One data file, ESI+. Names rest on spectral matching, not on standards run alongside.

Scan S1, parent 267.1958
(79.0548,23) C6H7+
(81.0704,45) C6H9+
(93.0704,36) C7H9+
(95.0859,47) C7H11+
(99.0445,22) C5H7O2+
(107.0859,38) C8H11+
(109.1015,25) C8H13+
(111.0807,25) C7H11O+
(113.0964,19) C7H13O+
(119.0872,27)
(121.1014,40) C9H13+
(123.0806,100)
(125.0962,25)
(133.1012,31) C10H13+
(135.1187,28)
(137.0961,22) C9H13O+
(139.0771,21)
(145.1011,39) C11H13+
(147.1187,24)
(149.0961,21) C10H13O+
(151.1117,21) C10H15O+
(161.1324,24) C12H17+
(163.1116,62) C11H15O+
(209.1174,26) C12H17O3+ loss of C4H10
(231.1385,21)
(231.1742,24) C16H23O+ loss of 2 H2O
(249.1523,25)
(249.1887,40)
Result: Composition C16H27O3+; not identified further. tR 3.9 min.

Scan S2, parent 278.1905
(81.0705,3)
(84.0813,7) C5H10N+
(91.0547,28) C7H7+ benzyl/tropylium
(92.0581,3)
(93.0704,2)
(95.0859,3)
(105.0702,25) C8H9+
(106.0735,3)
(107.0857,2)
(109.1014,2)
(117.0701,22) C9H9+
(118.0735,2)
(119.0854,2)
(129.0700,2) C10H9+
(133.1011,2)
(149.0234,2)
(151.1116,2)
(155.0856,7) C12H11+
(178.0777,2)
(179.0851,3) C14H11+ loss of C6H13N
(191.0855,12) C15H11+ loss of C5H13N
(192.0894,2)
(204.0928,2)
(205.1012,5) C16H13+ (*C=C1c2ccccc2CCc2ccccc21)
(218.1088,6) C17H14+•
(233.1324,38) C18H17+ loss of C2H7N
(234.1355,9)
(278.1901,100) precursor
Result: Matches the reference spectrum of Amitriptyline. Formula C20H23N, ion [M+H]+, structure CN(C)CCC=C1c2ccccc2CCc2ccccc21. tR 3.9 min.

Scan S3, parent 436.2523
(83.0861,24) C6H11+
(93.0704,14) C7H9+
(95.0860,13) C7H11+
(97.1027,18)
(101.0601,17) C5H9O2+
(107.0871,16)
(109.0652,13) C7H9O+
(109.1016,12) C8H13+
(111.0444,26) C6H7O2+
(111.0807,24) C7H11O+
(123.0443,13) C7H7O2+
(123.0808,12)
(125.0962,40)
(129.0547,28) C6H9O3+
(135.0806,12) C9H11O+
(147.0672,16)
(157.0882,14) C11H11N+•
(175.0968,31) C8H15O4+
(189.1147,29) C12H15NO+•
(201.1120,80) C10H17O4+
(213.1119,60) C11H17O4+
(227.1276,70) C12H19O4+
(231.1263,27) C14H17NO2+•
(245.1425,30)
(383.2068,23) C20H31O7+ loss of 2 H2O + NH3
(401.2170,100) C20H33O8+ loss of H2O + NH3
(402.2202,34)
(419.2388,13)
Result: Composition C20H38NO9+; not identified further. tR 3.9 min.

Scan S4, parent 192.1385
(81.0704,3)
(91.0547,4)
(93.0704,6) C7H9+ loss of C5H9NO
(95.0860,3)
(100.0761,7) C5H10NO+ loss of C7H8
(105.0702,9) C8H9+ loss of C4H9NO
(107.0859,4) C8H11+ loss of C4H7NO
(109.0651,3)
(119.0494,100) C8H7O+ loss of C4H11N
(119.0857,5) C9H11+ loss of C3H7NO
(120.0526,10)
(133.0649,7) C9H9O+ loss of C3H9N
(133.1012,7) C10H13+ loss of C2H5NO
(135.1168,10) C10H15+ loss of C2H3NO
(147.1168,6) C11H15+ loss of CH3NO
(161.0596,12)
(175.1481,11)
(192.1382,85) precursor
Result: Composition C12H18NO+; not identified further. tR 3.9 min.

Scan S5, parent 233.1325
(81.0705,5) C6H9+
(91.0547,40) C7H7+
(93.0703,6) C7H9+
(95.0860,5) C7H11+
(105.0702,24) C8H9+
(107.0860,8) C8H11+
(109.0663,5)
(109.1017,4)
(117.0701,17) C9H9+
(119.0872,7)
(123.0806,5)
(131.0872,6)
(133.1014,5) C10H13+
(145.0669,5)
(145.1014,6) C11H13+ loss of C7H4
(147.1187,6)
(155.0877,7)
(157.1033,5)
(159.1171,4)
(173.1326,7)
(175.0755,4)
(175.1142,12)
(191.0855,14) C15H11+ loss of C3H6
(204.0930,5) C16H12+•
(205.1014,10) C16H13+ loss of C2H4
(215.1437,6)
(218.1091,13) C17H14+•
(233.1325,100) precursor
Result: Composition C18H17+; not identified further. tR 3.8 min.

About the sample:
Sample origin: Homo sapiens
Acquired on: Q Exactive
Preparation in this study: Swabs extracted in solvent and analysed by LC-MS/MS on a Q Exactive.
Sample metadata: material: skin swab
Dataset: MS Group 3 through 3
Tags: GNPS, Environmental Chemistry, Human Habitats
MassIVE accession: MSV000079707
